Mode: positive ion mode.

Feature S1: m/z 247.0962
(151.0391,100)(C8H7O3+ loss of C6H8O) (229.0864,90)(C14H13O3+ loss of H2O) (247.0960,77)(C14H15O4+ precursor) (201.0911,74)(C13H13O2+ loss of CH2O2) (133.0285,24)(C8H5O2+) (124.0869,21) (211.0749,20)(C14H11O2+ loss of 2 H2O) (145.1011,18)(C11H13+)
(97.0651,17)(C6H9O+) (183.0801,14)(C13H11O+ loss of CH2O2 + H2O) (229.1216,14) (201.1268,13) (187.1478,13) (155.0855,12)(C12H11+ loss of C2H4O4) (201.1631,12) (175.1121,10)(C12H15O+ loss of C2O3)
(121.0285,10)(C7H5O2+) (165.0697,10)(C13H9+ loss of CH6O4)
What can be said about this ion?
The ion is C14H15O4+. Confidence 1.00. Eluted at 216 s.

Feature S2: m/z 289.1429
(161.0596,100)(C10H9O2+) (289.1434,32)(C17H21O4+ precursor) (173.0596,14)(C11H9O2+) (243.1374,11)(C16H19O2+ loss of CH2O2) (187.0752,11)(C12H11O2+) (162.0630,6) (271.2051,4) (147.1167,3)
(95.0858,3) (107.0856,3) (105.0700,3) (93.0701,3) (189.1274,2) (243.2105,2) (133.1010,2) (135.1167,2)
(149.1327,2) (147.0802,2)
What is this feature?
Ion C17H21O4+, likely [M+H]+ of C17H20O4; structure open. Likely class: Prenol lipids. Confidence 0.97. Eluted at 261 s.
Possible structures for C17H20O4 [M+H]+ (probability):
- 44% CC1(C(=O)O)CCCC2(C)c3ccc(O)cc3C(=O)CC12
- 56% not listed

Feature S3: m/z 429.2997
(411.2904,100)(C27H39O3+ loss of H2O) (429.3037,70)(C27H41O4+ precursor) (95.0860,57)(C7H11+) (159.1168,40)(C12H15+) (180.1010,39) (253.1930,31) (133.1016,30)(C10H13+) (157.1011,30)(C12H13+)
(93.0704,26)(C7H9+) (81.0704,26)(C6H9+) (131.0856,26)(C10H11+) (109.1015,26)(C8H13+) (161.1325,25)(C12H17+) (171.1169,24)(C13H15+) (183.1171,24)(C14H15+) (175.1120,23)(C12H15O+)
(107.0859,23)(C8H11+) (305.1851,22)
Best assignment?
Formula only (level 4): ion C27H41O4+; adduct uncertain. Eluted at 239 s.

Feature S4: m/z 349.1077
(349.1076,100)(C16H22NaO5S+ precursor) (269.1144,15)(C15H18NaO3+ loss of CH4O2S) (331.1917,5) (247.1327,4)(C15H19O3+) (285.1836,3) (229.1220,2)(C15H17O2+) (159.1167,2)(C12H15+) (119.0858,2)(C9H11+)
(303.1945,2) (81.0705,2)(C6H9+) (99.0443,2)(C5H7O2+) (133.1014,1)(C10H13+) (121.1012,1)(C9H13+) (107.0860,1)(C8H11+) (173.1318,1)(C13H17+) (331.2257,1)
(145.1004,1)(C11H13+) (270.1176,1)
Annotation?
Ion C16H22NaO5S+, likely [M+Na]+ of C16H22O5S; structure open. Confidence 0.93. Eluted at 247 s.

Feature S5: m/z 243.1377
(243.1377,100)(C16H19O2+ precursor) (199.1115,49)(C14H15O+ loss of C2H4O) (215.1428,40)(C15H19O+ loss of CO) (225.1272,18)(C16H17O+ loss of H2O) (163.0749,16)(C10H11O2+ loss of C6H8) (173.0965,12)(C12H13O+ loss of C4H6O) (197.1323,12)(C15H17+ loss of CH2O2) (183.1170,11)(C14H15+ loss of C2H4O2)
(187.1117,11)(C13H15O+ loss of C3H4O) (201.1273,11)(C14H17O+ loss of C2H2O) (186.1038,9)(C13H14O+•) (159.0805,8)(C11H11O+ loss of C5H8O) (135.0805,8)(C9H11O+) (81.0704,5)(C6H9+) (173.1323,5)(C13H17+ loss of C3H2O2) (161.0960,5)(C11H13O+ loss of C5H6O)
(131.0853,4)(C10H11+) (147.0801,4)(C10H11O+ loss of C6H8O)
Best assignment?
The ion is C16H19O2+. Confidence 1.00. Eluted at 256 s.

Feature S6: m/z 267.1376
(107.0495,100)(C7H7O+) (133.0648,33)(C9H9O+) (267.1380,26)(C18H19O2+ precursor) (147.0803,21)(C10H11O+) (159.0804,16)(C11H11O+) (121.0649,10)(C8H9O+) (173.0960,6)(C12H13O+ loss of C6H6O) (135.0803,5)(C9H11O+)
(84.0813,4) (161.0964,3) (108.0527,3) (145.0648,3) (145.1012,2) (105.0699,1) (249.1649,1) (130.0872,1)
(91.0547,1) (134.0685,1)
Annotation?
The ion is C18H19O2+. Confidence 1.00. Eluted at 220 s.

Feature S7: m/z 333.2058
(333.2057,100)(C20H29O4+ precursor) (287.2002,76)(C19H27O2+ loss of CH2O2) (269.1898,65)(C19H25O+ loss of CH2O2 + H2O) (315.1952,46)(C20H27O3+ loss of H2O) (93.0703,36)(C7H9+) (95.0860,28)(C7H11+) (147.1169,28)(C11H15+) (159.1168,27)(C12H15+)
(213.1637,26)(C16H21+) (119.0858,25)(C9H11+) (149.1322,24)(C11H17+) (81.0705,23)(C6H9+) (121.1013,23)(C9H13+) (145.1016,22)(C11H13+) (107.0860,22)(C8H11+) (133.1013,21)(C10H13+)
(139.0755,21) (109.1014,20)(C8H13+)
Best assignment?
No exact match. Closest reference: a known compound, C=C1CCC2C(C)(C(=O)O)CCCC2(C)C1CCC(=CCO)CO ([M+H-H2O]+ 319.2268), shifted by +13.9793 (+O -H2). That gives C20H29O4+. The link is tentative. Eluted at 253 s.

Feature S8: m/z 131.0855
(131.0856,100)(C10H11+ precursor) (91.0547,42)(C7H7+ loss of C3H4) (122.0193,11) (116.0623,9)(C9H8+•) (129.0703,8) (103.0546,8)(C8H7+ loss of C2H4) (72.9378,7) (125.9612,6)
(113.9638,5) (87.0047,4) (107.9506,4) (71.9299,4) (99.0037,4) (90.9482,3) (84.0813,3) (115.0544,2)(C9H7+ loss of CH4)
(88.0048,2) (89.9403,2)
Identity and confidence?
The ion is C10H11+. Confidence 0.94. Eluted at 242 s.

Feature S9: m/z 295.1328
(237.0909,100)(C16H13O2+ loss of C3H6O) (211.0752,15)(C14H11O2+ loss of C5H8O) (219.0803,15)(C16H11O+ loss of C3H8O2) (295.1306,12)(C19H19O3+ precursor) (199.0753,12)(C13H11O2+ loss of C6H8O) (238.0941,9) (209.0959,8)(C15H13O+ loss of C4H6O2) (225.0908,7)(C15H13O2+ loss of C4H6O)
(277.1212,4) (191.0855,4) (253.0850,2) (253.1217,2) (178.0773,2) (181.1006,2) (195.0807,2) (55.0186,2)
(194.0732,2) (166.0776,1)
Identity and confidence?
The ion is C19H19O3+. Confidence 1.00. Eluted at 229 s.

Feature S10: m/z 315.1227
(133.0649,100)(C9H9O+) (149.0598,74)(C9H9O2+) (107.0495,52)(C7H7O+) (123.0443,26)(C7H7O2+) (279.1014,24)(C18H15O3+ loss of 2 H2O) (297.1122,23)(C18H17O4+ loss of H2O) (147.1168,18)(C11H15+) (269.1902,16)
(105.0703,13)(C8H9+) (315.1233,13)(C18H19O5+ precursor) (165.0549,10)(C9H9O3+) (147.0804,9)(C10H11O+) (145.0648,8)(C10H9O+) (161.0598,7)(C10H9O2+) (107.0857,7)(C8H11+) (81.0705,7)(C6H9+)
(121.0650,6)(C8H9O+) (159.1166,6)(C12H15+)
Which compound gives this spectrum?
Ion C18H19O5+, likely [M+H]+ of C18H18O5; structure open. Confidence 0.85. Eluted at 213 s.
Possible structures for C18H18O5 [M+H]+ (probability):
- 18% 5-Hydroxyenterolactone, O=C1OCC(Cc2cccc(O)c2)C1Cc1cc(O)cc(O)c1
- 6% 6-Hydroxyenterolactone, O=C1OCC(Cc2cccc(O)c2)C1Cc1cc(O)ccc1O
- 6% 4'-Hydroxyenterolactone, O=C1OCC(Cc2ccc(O)c(O)c2)C1Cc1cccc(O)c1
- 4% 2-Hydroxyenterolactone, O=C1OCC(Cc2cccc(O)c2)C1Cc1cccc(O)c1O
- 3% 4-Hydroxyenterolactone, O=C1OCC(Cc2cccc(O)c2)C1Cc1ccc(O)c(O)c1
- 63% not listed

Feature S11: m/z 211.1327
(147.1167,100)(C11H15+ loss of CH2O2 + H2O) (81.0704,60)(C6H9+) (119.0859,45)(C9H11+ loss of C3H8O3) (105.0703,44)(C8H9+) (155.0853,35) (157.1016,34)(C12H13+ loss of 3 H2O) (169.1011,31) (123.1170,27)(C9H15+ loss of C3H4O3)
(121.1013,27)(C9H13+ loss of C3H6O3) (183.1167,25) (165.1274,23)(C11H17O+ loss of CH2O2) (167.0701,21)(C9H11O3+ loss of C3H8) (91.0546,21)(C7H7+) (175.1113,19)(C12H15O+ loss of 2 H2O) (69.0705,19)(C5H9+) (67.0549,17)(C5H7+)
(97.0651,17)(C6H9O+) (79.0549,17)(C6H7+)
Annotation?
The ion is C12H19O3+. Confidence 1.00. Eluted at 242 s.

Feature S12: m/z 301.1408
(283.1300,100)(C16H20NaO3+ loss of H2O) (301.1417,91)(C16H22NaO4+ precursor) (255.2107,35) (147.1166,25)(C11H15+) (255.1743,23) (121.1012,19)(C9H13+) (133.1011,18)(C10H13+) (95.0857,16)(C7H11+)
(109.1016,15)(C8H13+) (159.1166,15)(C12H15+) (145.1009,15)(C11H13+) (131.0858,13)(C10H11+) (282.2290,13) (237.1635,12) (123.1170,11)(C9H15+) (81.0704,10)(C6H9+)
(173.1322,10)(C13H17+) (119.0857,9)(C9H11+)
Best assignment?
Ion C16H22NaO4+, likely [M+Na]+ of C16H22O4; structure open. Confidence 0.97. Eluted at 248 s.
Possible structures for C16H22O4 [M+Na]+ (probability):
- 6% 3,4-dibutylphthalic acid, CCCCc1ccc(C(=O)O)c(C(=O)O)c1CCCC
- 6% 3,7-dihydroxy-3-octyl-2-benzofuran-1-one, CCCCCCCCC1(O)OC(=O)c2c(O)cccc21
- 3% 2-hydroxy-6-(8-oxononyl)benzoic acid, CC(=O)CCCCCCCc1cccc(O)c1C(=O)O
- 85% not listed

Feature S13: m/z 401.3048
(401.3060,100)(C26H41O3+ precursor) (383.2959,51)(C26H39O2+ loss of H2O) (95.0860,29)(C7H11+) (159.1172,19)(C12H15+) (129.0912,19) (81.0704,18)(C6H9+) (251.1792,18) (365.2849,17)(C26H37O+ loss of 2 H2O)
(107.0859,17)(C8H11+) (119.0860,17)(C9H11+) (173.1330,16)(C13H17+) (111.0808,15)(C7H11O+) (145.1009,15)(C11H13+) (185.1323,14)(C14H17+) (105.0704,14)(C8H9+) (161.1327,14)(C12H17+)
(133.1013,14)(C10H13+) (69.0705,13)(C5H9+)
Identity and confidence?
Level 3: related to the [M+H-H2O]+ ion of Deoxycholic acid, CC(CCC(=O)O)C1CCC2C3CCC4CC(O)CCC4(C)C3CC(O)C12C, with +C2H2 (+26.0157 Da). Ion formula C26H41O3+. The link is tentative. Eluted at 262 s.

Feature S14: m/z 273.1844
(273.1842,100)(C18H25O2+ precursor) (227.1788,40)(C17H23+ loss of CH2O2) (145.1017,28)(C11H13+) (95.0858,27)(C7H11+) (186.1353,27) (81.0705,24)(C6H9+) (147.1169,22)(C11H15+) (185.1321,21)(C14H17+ loss of C4H8O2)
(255.2110,21) (133.1012,21)(C10H13+) (159.1169,19)(C12H15+) (171.1167,18)(C13H15+) (105.0702,17)(C8H9+) (131.0856,16)(C10H11+) (157.1007,16)(C12H13+) (119.0857,14)(C9H11+)
(149.1324,12)(C11H17+) (255.1735,12)
Annotation?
The ion is C18H25O2+. Confidence 1.00. Eluted at 262 s.

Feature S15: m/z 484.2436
(359.1599,100)(C19H23N2O5+) (331.1647,22)(C18H23N2O4+) (95.0607,12)(C5H7N2+) (360.1640,11) (220.1334,8)(C13H18NO2+) (152.0708,8)(C8H10NO2+) (126.0913,8)(C7H12NO+) (194.1166,6)
(112.0871,6)(C5H10N3+) (180.1018,6)(C10H14NO2+) (83.0860,5)(C6H11+) (345.2171,5)(C20H29N2O3+) (484.2443,4)(C26H34N3O6+ precursor) (271.1443,4)(C16H19N2O2+) (109.1016,3) (327.3051,3)
(236.8347,2) (263.8578,2)
Which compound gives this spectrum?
The ion is C26H34N3O6+. Confidence 0.98. Eluted at 246 s.

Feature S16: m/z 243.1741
(159.1168,100)(C12H15+ loss of C5H8O) (215.1792,75)(C16H23+ loss of CO) (243.1743,68)(C17H23O+ precursor) (133.1012,34)(C10H13+) (225.1635,25)(C17H21+ loss of H2O) (197.1320,19)(C15H17+ loss of C2H6O) (145.1011,15)(C11H13+ loss of C6H10O) (169.1004,13)
(119.0857,13)(C9H11+) (173.1328,12)(C13H17+ loss of C4H6O) (185.1327,10)(C14H17+ loss of C3H6O) (105.0702,9)(C8H9+) (147.1166,8)(C11H15+ loss of C6H8O) (183.1168,7)(C14H15+ loss of C3H8O) (95.0860,7)(C7H11+) (135.1167,7)(C10H15+)
(81.0706,6)(C6H9+) (131.0859,6)(C10H11+)
Identity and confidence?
The ion is C17H23O+. Confidence 1.00. Eluted at 227 s.

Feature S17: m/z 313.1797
(313.1803,100)(C20H25O3+ precursor) (249.1636,100)(C19H21+ loss of CH2O2 + H2O) (267.1742,71)(C19H23O+ loss of CH2O2) (295.1697,32)(C20H23O2+ loss of H2O) (189.1275,31)(C13H17O+) (207.1168,20)(C16H15+) (221.1322,20)(C17H17+ loss of C3H8O3) (209.1323,15)(C16H17+)
(111.0442,14)(C6H7O2+) (277.1583,14)(C20H21O+ loss of 2 H2O) (145.1011,12)(C11H13+) (250.1682,11) (183.1169,11)(C14H15+) (195.1168,8)(C15H15+) (125.0597,8)(C7H9O2+) (107.0496,8)(C7H7O+)
(143.0858,8)(C11H11+) (81.0707,7)(C6H9+)
Annotation?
The ion is C20H25O3+. Confidence 1.00. Eluted at 209 s.

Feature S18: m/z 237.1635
(237.1652,100)(C18H21+ precursor) (131.0855,92)(C10H11+) (181.1008,39)(C14H13+ loss of C4H8) (119.0856,24)(C9H11+) (91.0548,24)(C7H7+) (133.1014,21)(C10H13+) (145.1012,16)(C11H13+ loss of C7H8) (177.1267,16)
(195.1168,15)(C15H15+ loss of C3H6) (56.9656,15) (167.0853,13)(C13H11+ loss of C5H10) (81.0705,13)(C6H9+) (95.0862,11)(C7H11+) (222.1195,10) (209.1327,9)(C16H17+ loss of C2H4) (107.0858,9)(C8H11+)
(105.0701,9)(C8H9+) (143.0860,8)(C11H11+ loss of C7H10)
Best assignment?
The ion is C18H21+. Confidence 0.97. Eluted at 240 s.

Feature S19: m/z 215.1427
(215.1431,100)(C15H19O+ precursor) (145.1013,20)(C11H13+ loss of C4H6O) (159.1168,18)(C12H15+ loss of C3H4O) (159.0805,17)(C11H11O+ loss of C4H8) (95.0861,16)(C7H11+) (173.1325,16)(C13H17+ loss of C2H2O) (81.0703,15)(C6H9+) (56.9655,15)
(173.0961,14)(C12H13O+ loss of C3H6) (105.0701,14)(C8H9+) (197.1322,14)(C15H17+ loss of H2O) (107.0858,12)(C8H11+) (200.1188,11) (169.1004,11) (187.1114,11)(C13H15O+ loss of C2H4) (93.0702,10)(C7H9+)
(79.0549,10)(C6H7+) (131.0855,10)(C10H11+ loss of C5H8O)
What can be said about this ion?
The ion is C15H19O+. Confidence 1.00. Eluted at 257 s.

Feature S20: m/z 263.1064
(263.1064,100)(C18H15O2+ precursor) (245.0959,45)(C18H13O+ loss of H2O) (244.1409,16) (235.1121,13)(C17H15O+ loss of CO) (248.0827,12)(C17H12O2+•) (217.1008,11)(C17H13+ loss of CH2O2) (135.0438,8)(C8H7O2+) (119.0496,6)(C8H7O+)
(233.0961,6)(C17H13O+ loss of CH2O) (246.0993,5) (216.1464,5) (169.0647,5)(C12H9O+ loss of C6H6O) (261.0903,5) (151.0752,5) (107.0493,4)(C7H7O+) (99.0443,4)(C5H7O2+)
(226.1301,4) (91.0549,4)(C7H7+)
Best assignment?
The ion is C18H15O2+. Confidence 0.94. Eluted at 255 s.
Possible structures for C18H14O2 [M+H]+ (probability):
- 11% 5,6-dihydrobenzo[a]anthracene-3,9-diol, Oc1ccc2c(c1)CCc1cc3cc(O)ccc3cc1-2
- 89% not listed

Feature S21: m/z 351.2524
(315.2312,100)(C21H31O2+ loss of 2 H2O) (297.2209,84)(C21H29O+ loss of 3 H2O) (147.1167,75)(C11H15+) (107.0859,56)(C8H11+) (333.2423,53)(C21H33O3+ loss of H2O) (95.0860,49)(C7H11+) (121.1013,47)(C9H13+) (133.1011,46)(C10H13+)
(159.1169,45)(C12H15+) (279.2105,44) (81.0704,40)(C6H9+) (93.0703,40)(C7H9+) (145.1011,39)(C11H13+) (351.2530,38)(C21H35O4+ precursor) (135.1168,38)(C10H15+) (109.1015,36)(C8H13+)
(119.0857,32)(C9H11+) (105.0703,31)(C8H9+)
Annotation?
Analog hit: aphidicolin | CC1(CO)C(O)CCC2(C)C1CCC1CC3CC12CCC3(O)CO | [M+H-H2O]+ | delta +30.0106 | +CH2O. Ion formula C21H35O4+. The link is tentative. Eluted at 238 s.

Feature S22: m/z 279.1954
(215.1793,100)(C16H23+ loss of CH2O2 + H2O) (261.1844,37)(C17H25O2+ loss of H2O) (159.1167,33)(C12H15+) (243.1732,19) (133.1014,17)(C10H13+) (121.1012,15)(C9H13+) (81.0704,15)(C6H9+) (107.0862,15)(C8H11+)
(95.0861,11)(C7H11+) (233.1539,11)(C15H21O2+ loss of C2H6O) (233.1904,11)(C16H25O+ loss of CH2O2) (145.1009,10)(C11H13+) (123.0807,10)(C8H11O+) (147.1167,10)(C11H15+) (216.1831,9) (83.0861,9)(C6H11+)
(232.1771,9) (173.1323,9)(C13H17+)
Identity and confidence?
Ion C17H27O3+, likely [M+H]+ of C17H26O3; structure open. Confidence 0.75. Eluted at 227 s.

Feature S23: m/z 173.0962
(173.0959,100)(C12H13O+ precursor) (145.0649,53)(C10H9O+ loss of C2H4) (131.0857,40)(C10H11+ loss of C2H2O) (145.1014,28)(C11H13+ loss of CO) (150.0143,27) (132.0571,19)(C9H8O+•) (122.0194,16) (117.0700,15)(C9H9+ loss of C3H4O)
(131.0492,15)(C9H7O+ loss of C3H6) (155.0857,11)(C12H11+ loss of H2O) (67.0550,9)(C5H7+) (56.9655,8) (158.0723,8)(C11H10O+•) (158.1091,7) (146.0686,6) (144.0571,6)(C10H8O+•)
(119.0853,5)(C9H11+ loss of C3H2O) (70.0659,5)
Annotation?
The ion is C12H13O+. Confidence 1.00. Eluted at 216 s.

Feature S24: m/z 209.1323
(209.1324,100)(C16H17+ precursor) (167.0855,55)(C13H11+ loss of C3H6) (181.1010,15)(C14H13+ loss of C2H4) (194.1089,12)(C15H14+•) (180.0936,9)(C14H12+•) (56.9655,7) (165.0701,6)(C13H9+ loss of C3H8) (179.0854,6)(C14H11+ loss of C2H6)
(153.0697,4)(C12H9+ loss of C4H8) (168.0883,3) (149.0595,3) (141.0697,3)(C11H9+ loss of C5H8) (177.0549,2) (93.0701,2) (121.0652,2) (207.1163,2)
(163.1118,2) (117.0699,2)
What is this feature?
The ion is C16H17+. Confidence 0.99. Eluted at 245 s.

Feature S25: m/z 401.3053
(401.3054,100)(C26H41O3+ precursor) (383.2949,61)(C26H39O2+ loss of H2O) (129.0912,30)(C7H13O2+) (95.0860,26)(C7H11+) (159.1173,20)(C12H15+) (253.1949,20)(C19H25+) (107.0858,19)(C8H11+) (199.1482,18)(C15H19+)
(133.1013,17)(C10H13+) (81.0703,16)(C6H9+) (119.0856,16)(C9H11+) (145.1020,15)(C11H13+) (169.1013,15)(C13H13+) (173.1325,15)(C13H17+) (365.2838,14)(C26H37O+ loss of 2 H2O) (171.1162,14)(C13H15+)
(121.1015,14)(C9H13+) (113.0962,13)(C7H13O+)
Identity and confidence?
The ion is C26H41O3+. Confidence 1.00. Eluted at 231 s.

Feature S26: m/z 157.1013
(157.1012,100)(C12H13+ precursor) (142.0777,43)(C11H10+•) (129.0700,43)(C10H9+ loss of C2H4) (115.9641,15) (125.0028,14) (110.0717,9) (106.9924,7) (115.0543,6)(C9H7+ loss of C3H6)
(141.0702,5)(C11H9+ loss of CH4) (133.9745,5) (97.0650,5) (74.9383,4) (56.9656,3) (69.0705,3)(C5H9+ loss of C7H4)
Which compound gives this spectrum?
The ion is C12H13+. Confidence 1.00. Eluted at 238 s.

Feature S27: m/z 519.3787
(519.3788,100)(C30H51N2O5+ precursor) (84.0813,83)(C5H10N+) (129.1022,27)(C6H13N2O+) (501.3679,22)(C30H49N2O4+ loss of H2O) (309.2573,22) (81.0705,19)(C6H9+) (483.3590,19)(C30H47N2O3+ loss of 2 H2O) (337.2529,18)
(95.0860,16)(C7H11+) (199.1479,14)(C15H19+) (319.2413,14) (145.1014,13)(C11H13+) (161.1322,13)(C12H17+) (109.1015,12)(C8H13+) (159.1167,12)(C12H15+) (147.1147,11)
(213.1638,11)(C16H21+) (185.1329,10)(C14H17+)
Which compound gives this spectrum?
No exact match. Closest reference: Lys-HDCA, CC(CCC(=O)NC(CCCCN)C(=O)O)C1CCC2C3CC(O)C4CC(O)CCC4(C)C3CCC12C ([M+H]+ 521.3949), shifted by -2.0157 (-H2). Likely C30H50N2O5, observed as [M+H]+. Treat the relationship as a lead only. Eluted at 242 s.

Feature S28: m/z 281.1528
(107.0494,100)(C7H7O+) (133.0648,78)(C9H9O+) (147.0804,49)(C10H11O+) (187.1115,36)(C13H15O+ loss of C6H6O) (281.1530,20)(C19H21O2+ precursor) (121.0651,12)(C8H9O+) (161.0961,9)(C11H13O+) (235.1482,6)(C18H19+ loss of CH2O2)
(145.0646,5)(C10H9O+) (173.0956,4) (225.0913,3) (159.0805,3) (134.0682,3) (188.1154,2) (135.0803,2) (105.0701,2)
(108.0526,2) (95.0496,2)
Annotation?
The ion is C19H21O2+. Confidence 0.98. Eluted at 219 s.

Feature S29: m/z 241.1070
(181.0858,100)(C10H13O3+ loss of C2H4O2) (135.0805,21)(C9H11O+) (147.0806,17)(C10H11O+ loss of C2H6O4) (121.0652,14)(C8H9O+) (133.0645,10)(C9H9O+) (182.0889,5) (185.1327,4) (213.0917,4)
(145.1013,4) (171.1174,4) (107.0494,3) (105.0705,3) (119.0857,3) (93.0704,3) (143.0859,2) (159.1179,2)
(222.1567,2) (132.8806,2)
Identity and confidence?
Ion C12H17O5+, likely [M+H]+ of C12H16O5; structure open. Confidence 0.91. Eluted at 226 s.

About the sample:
Species: Rattus norvegicus
Mass spectrometer: Q Exactive
Study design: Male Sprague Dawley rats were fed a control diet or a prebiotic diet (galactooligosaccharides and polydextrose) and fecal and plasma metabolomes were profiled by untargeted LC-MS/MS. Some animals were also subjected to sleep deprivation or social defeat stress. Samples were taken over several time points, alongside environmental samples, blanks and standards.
Run details: strain: Sprague Dawley; latitude and longitude as deposited: 42.06 N, 87.67 W; material: feces; treatment: prebiotic diet (GOS and polydextrose); time: time point 2; method: C18 reverse phase, positive mode, Q Exactive; extract: methanol-water methanol-water (1:1)
Project: ONR Primary - Stool and Plasma
Tags: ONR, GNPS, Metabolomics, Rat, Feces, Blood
